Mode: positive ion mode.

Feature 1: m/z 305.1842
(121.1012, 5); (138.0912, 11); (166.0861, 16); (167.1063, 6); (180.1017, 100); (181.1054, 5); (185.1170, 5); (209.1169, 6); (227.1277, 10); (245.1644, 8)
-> The ion is C17H25N2O3+. RT 3.4 min.
Annotated peaks: 121.1012 C9H13+ (loss of C8H12N2O3); 138.0912 C8H12NO+ (loss of C9H13NO2); 166.0861 C9H12NO2+ (loss of C8H13NO); 167.1063 C10H15O2+ (loss of C7H10N2O); 180.1017 C10H14NO2+ (loss of C7H11NO); 185.1170 C10H17O3+ (loss of C7H8N2); 209.1169 C12H17O3+ (loss of C5H8N2); 245.1644 C15H21N2O+ (loss of C2H4O2)

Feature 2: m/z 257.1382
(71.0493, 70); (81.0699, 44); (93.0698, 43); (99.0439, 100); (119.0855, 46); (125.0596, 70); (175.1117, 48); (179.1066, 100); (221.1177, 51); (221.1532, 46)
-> The ion is C13H21O5+. RT 3.4 min.
Annotated peaks: 71.0493 C4H7O+ (loss of C9H14O4); 81.0699 C6H9+ (loss of C7H12O5); 93.0698 C7H9+ (loss of C6H12O5); 99.0439 C5H7O2+ (loss of C8H14O3); 119.0855 C9H11+ (loss of C4H10O5); 125.0596 C7H9O2+ (loss of C6H12O3); 175.1117 C12H15O+ (loss of CH6O4); 179.1066 C11H15O2+ (loss of C2H6O3); 221.1177 C13H17O3+ (loss of 2 H2O)

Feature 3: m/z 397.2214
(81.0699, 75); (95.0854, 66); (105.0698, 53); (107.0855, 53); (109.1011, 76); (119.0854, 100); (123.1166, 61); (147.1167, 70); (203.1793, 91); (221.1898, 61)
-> The ion is C21H33O7+. RT 3.7 min.
Annotated peaks: 81.0699 C6H9+; 95.0854 C7H11+; 105.0698 C8H9+; 107.0855 C8H11+; 109.1011 C8H13+; 119.0854 C9H11+; 123.1166 C9H15+; 147.1167 C11H15+; 203.1793 C15H23+ (loss of C6H10O7); 221.1898 C15H25O+ (loss of C6H8O6)

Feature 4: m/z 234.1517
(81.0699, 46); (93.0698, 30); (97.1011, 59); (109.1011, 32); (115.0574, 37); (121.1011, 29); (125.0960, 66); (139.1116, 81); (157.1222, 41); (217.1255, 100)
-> C11H24NO2S+; most likely C11H20O2S as [M+NH4]+. No structure assigned. RT 3.7 min.
Annotated peaks: 81.0699 C6H9+ (loss of C5H15NO2S); 93.0698 C7H9+ (loss of C4H15NO2S); 97.1011 C7H13+ (loss of C4H11NO2S); 109.1011 C8H13+ (loss of C3H11NO2S); 115.0574 C6H11S+ (loss of C5H13NO2); 121.1011 C9H13+ (loss of C2H11NO2S); 125.0960 C8H13O+ (loss of C3H11NOS); 139.1116 C9H15O+ (loss of C2H9NOS); 157.1222 C9H17O2+ (loss of C2H7NS); 217.1255 C11H21O2S+ (loss of NH3)

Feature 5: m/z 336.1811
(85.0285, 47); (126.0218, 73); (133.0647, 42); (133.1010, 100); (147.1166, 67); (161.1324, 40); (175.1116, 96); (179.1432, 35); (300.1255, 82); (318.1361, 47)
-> The ion is C18H26NO5+. RT 3.3 min.
Annotated peaks: 85.0285 C4H5O2+; 133.0647 C9H9O+; 133.1010 C10H13+; 147.1166 C11H15+ (loss of C7H11NO5); 161.1324 C12H17+ (loss of C6H9NO5); 175.1116 C12H15O+ (loss of C6H11NO4); 179.1432 C12H19O+ (loss of C6H7NO4)

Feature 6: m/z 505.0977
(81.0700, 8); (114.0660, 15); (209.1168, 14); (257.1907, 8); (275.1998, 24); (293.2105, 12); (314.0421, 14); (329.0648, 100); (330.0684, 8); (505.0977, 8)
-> C23H21O13+; most likely C23H20O13 as [M+H]+. No structure assigned. RT 4.0 min.
Annotated peaks: 81.0700 C6H9+; 314.0421 C16H10O7+•; 329.0648 C17H13O7+ (loss of C6H8O6); 505.0977 C23H21O13+ precursor

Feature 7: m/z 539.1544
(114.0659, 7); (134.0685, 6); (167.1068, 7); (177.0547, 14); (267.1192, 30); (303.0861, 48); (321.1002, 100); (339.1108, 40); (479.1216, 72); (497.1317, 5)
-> No confident match or formula. RT 3.5 min.

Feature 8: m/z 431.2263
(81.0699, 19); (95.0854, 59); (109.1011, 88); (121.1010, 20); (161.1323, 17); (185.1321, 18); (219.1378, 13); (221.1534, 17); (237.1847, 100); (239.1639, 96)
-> The ion is C21H35O9+. RT 4.0 min.
Annotated peaks: 81.0699 C6H9+; 95.0854 C7H11+; 109.1011 C8H13+; 121.1010 C9H13+; 161.1323 C12H17+; 185.1321 C14H17+; 219.1378 C14H19O2+; 221.1534 C14H21O2+; 237.1847 C15H25O2+ (loss of C6H10O7); 239.1639 C14H23O3+ (loss of C7H12O6)

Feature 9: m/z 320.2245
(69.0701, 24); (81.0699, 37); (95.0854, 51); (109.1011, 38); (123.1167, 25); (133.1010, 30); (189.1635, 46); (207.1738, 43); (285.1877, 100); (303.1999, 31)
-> C16H34NO3S+; most likely C16H30O3S as [M+NH4]+. No structure assigned. RT 4.0 min.
Annotated peaks: 69.0701 C5H9+; 81.0699 C6H9+; 95.0854 C7H11+; 109.1011 C8H13+; 123.1167 C9H15+ (loss of C7H19NO3S); 133.1010 C10H13+ (loss of C6H21NO3S); 189.1635 C14H21+ (loss of C2H13NO3S); 207.1738 C14H23O+ (loss of C2H11NO2S); 285.1877 C16H29O2S+ (loss of H2O + NH3); 303.1999 C16H31O3S+ (loss of NH3)

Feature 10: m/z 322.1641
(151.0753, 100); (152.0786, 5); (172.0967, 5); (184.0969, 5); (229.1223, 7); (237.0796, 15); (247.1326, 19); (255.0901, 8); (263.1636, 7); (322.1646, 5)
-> The ion is C17H24NO5+. Class: Carboxylic acids and derivatives. RT 3.7 min.
Annotated peaks: 151.0753 C9H11O2+ (loss of C8H13NO3); 172.0967 C8H14NO3+ (loss of C9H10O2); 184.0969 C9H14NO3+ (loss of C8H10O2); 229.1223 C15H17O2+ (loss of C2H7NO3); 247.1326 C15H19O3+ (loss of C2H5NO2); 263.1636 C16H23O3+ (loss of CHNO2); 322.1646 C17H24NO5+ precursor

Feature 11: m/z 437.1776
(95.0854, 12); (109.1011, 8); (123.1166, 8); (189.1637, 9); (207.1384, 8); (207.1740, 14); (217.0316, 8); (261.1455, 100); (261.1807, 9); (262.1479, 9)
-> C20H30NaO9+; most likely C20H30O9 as [M+Na]+. No structure assigned. RT 4.0 min.
Annotated peaks: 95.0854 C7H11+; 109.1011 C8H13+; 123.1166 C9H15+; 189.1637 C14H21+; 207.1384 C13H19O2+; 207.1740 C14H23O+; 217.0316 C6H10NaO7+; 261.1455 C14H22NaO3+ (loss of C6H8O6)

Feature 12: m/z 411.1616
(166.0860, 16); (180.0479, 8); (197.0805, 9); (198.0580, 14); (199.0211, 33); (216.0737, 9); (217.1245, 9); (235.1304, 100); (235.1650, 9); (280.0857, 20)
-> C18H28NaO9+; most likely C18H28O9 as [M+Na]+. No structure assigned. RT 3.3 min.
Annotated peaks: 197.0805 C10H13O4+; 199.0211 C6H8NaO6+; 235.1304 C12H20NaO3+ (loss of C6H8O6)

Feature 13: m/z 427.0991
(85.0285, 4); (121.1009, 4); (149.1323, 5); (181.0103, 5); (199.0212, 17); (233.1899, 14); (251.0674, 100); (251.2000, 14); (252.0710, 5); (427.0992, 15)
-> C20H20NaO9+; most likely C20H20O9 as [M+Na]+. No structure assigned. RT 3.7 min.
Possible structures for C20H20O9 [M+Na]+ (probability): Resveratrol-3-O-glucuronide, O=C(O)C1OC(Oc2cc(O)cc(C=Cc3ccc(O)cc3)c2)C(O)C(O)C1O 0.14; Resveratrol 4'-O-glucuronide, O=C(O)C1OC(Oc2ccc(C=Cc3cc(O)cc(O)c3)cc2)C(O)C(O)C1O 0.07; not listed 0.79
Annotated peaks: 181.0103 C6H6NaO5+; 199.0212 C6H8NaO6+; 251.0674 C14H12NaO3+ (loss of C6H8O6); 427.0992 C20H20NaO9+ precursor

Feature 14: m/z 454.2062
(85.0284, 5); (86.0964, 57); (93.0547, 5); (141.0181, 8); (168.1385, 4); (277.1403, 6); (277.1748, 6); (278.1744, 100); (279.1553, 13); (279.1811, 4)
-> C22H32NO9+; most likely C22H31NO9 as [M+H]+. No structure assigned. Class: Organooxygen compounds. RT 3.6 min.
Possible structures for C22H31NO9 [M+H]+ (probability): O=C(O)C1OC(Oc2cc(CCCCC(=O)N3CCCCC3)ccc2O)C(O)C(O)C1O (in silico) 0.12; O=C(O)C1OC(Oc2ccc(CCCCC(=O)N3CCCCC3)cc2O)C(O)C(O)C1O (in silico) 0.10; not listed 0.78
Annotated peaks: 85.0284 C4H5O2+; 86.0964 C5H12N+; 93.0547 C3H9O3+; 141.0181 C6H5O4+; 278.1744 C16H24NO3+ (loss of C6H8O6); 279.1811 C13H27O6+ (loss of C9H5NO3)

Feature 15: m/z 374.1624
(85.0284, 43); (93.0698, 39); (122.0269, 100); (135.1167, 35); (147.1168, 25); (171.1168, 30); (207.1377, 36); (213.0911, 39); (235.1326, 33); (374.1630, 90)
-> The ion is C17H28NO6S+. Class: Carboxylic acids and derivatives. RT 3.4 min.
Annotated peaks: 85.0284 C4H5O2+; 93.0698 C7H9+; 122.0269 C3H8NO2S+; 135.1167 C10H15+; 147.1168 C11H15+; 171.1168 C13H15+; 207.1377 C13H19O2+ (loss of C4H9NO4S); 213.0911 C14H13O2+ (loss of C3H15NO4S); 235.1326 C14H19O3+ (loss of C3H9NO3S); 374.1630 C17H28NO6S+ precursor

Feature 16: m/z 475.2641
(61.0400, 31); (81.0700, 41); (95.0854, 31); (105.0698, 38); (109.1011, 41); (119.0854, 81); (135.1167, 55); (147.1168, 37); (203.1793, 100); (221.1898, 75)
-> The ion is C22H39N2O9+. Another ion of the same compound would help confirm this. RT 3.7 min.
Annotated peaks: 81.0700 C6H9+; 95.0854 C7H11+; 105.0698 C8H9+; 109.1011 C8H13+; 119.0854 C9H11+; 135.1167 C10H15+; 147.1168 C11H15+; 203.1793 C15H23+; 221.1898 C15H25O+

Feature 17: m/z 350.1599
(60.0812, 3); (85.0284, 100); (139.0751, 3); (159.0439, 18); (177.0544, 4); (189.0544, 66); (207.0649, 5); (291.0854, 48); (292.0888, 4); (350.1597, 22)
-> The ion is C18H24NO6+. RT 3.4 min.
Annotated peaks: 85.0284 C4H5O2+; 159.0439 C10H7O2+ (loss of C8H17NO4); 177.0544 C10H9O3+ (loss of C8H15NO3); 189.0544 C11H9O3+ (loss of C7H15NO3); 207.0649 C11H11O4+ (loss of C7H13NO2); 291.0854 C15H15O6+ (loss of C3H9N); 350.1597 C18H24NO6+ precursor

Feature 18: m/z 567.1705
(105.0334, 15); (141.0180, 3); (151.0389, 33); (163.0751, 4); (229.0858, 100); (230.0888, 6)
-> The ion is C26H31O14+. RT 3.6 min.
Annotated peaks: 105.0334 C7H5O+; 151.0389 C8H7O3+; 163.0751 C10H11O2+; 229.0858 C14H13O3+

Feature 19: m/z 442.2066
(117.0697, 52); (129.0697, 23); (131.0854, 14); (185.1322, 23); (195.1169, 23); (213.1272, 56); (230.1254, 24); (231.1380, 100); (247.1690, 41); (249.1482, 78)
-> C21H32NO9+; most likely C21H28O9 as [M+NH4]+. No structure assigned. RT 3.9 min.
Annotated peaks: 117.0697 C9H9+; 129.0697 C10H9+; 131.0854 C10H11+; 185.1322 C14H17+; 195.1169 C15H15+; 213.1272 C15H17O+; 231.1380 C15H19O2+; 247.1690 C16H23O2+ (loss of C5H9NO7); 249.1482 C15H21O3+ (loss of C6H11NO6)

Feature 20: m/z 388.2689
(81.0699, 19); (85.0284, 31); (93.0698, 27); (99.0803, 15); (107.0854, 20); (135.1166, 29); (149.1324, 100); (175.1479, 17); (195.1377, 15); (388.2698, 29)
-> The ion is C20H38NO6+. RT 3.3 min.
Annotated peaks: 81.0699 C6H9+; 85.0284 C4H5O2+; 93.0698 C7H9+; 99.0803 C6H11O+; 107.0854 C8H11+; 135.1166 C10H15+; 149.1324 C11H17+; 175.1479 C13H19+; 195.1377 C12H19O2+ (loss of C8H19NO4); 388.2698 C20H38NO6+ precursor

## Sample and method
Sample origin: Homo sapiens
MS platform: Q Exactive
Study design: Urine from children with or without type 1 diabetes and with normal weight or overweight was profiled by untargeted LC-MS/MS. The dataset served as a test set for Ion Identity Molecular Networking. Solvent blanks were included.
Material: urine
Clinical group: no diabetes, overweight
Method: C18 RP-UHPLC, positive mode, Q Exactive
Data set: IIN - Seed Urine Data
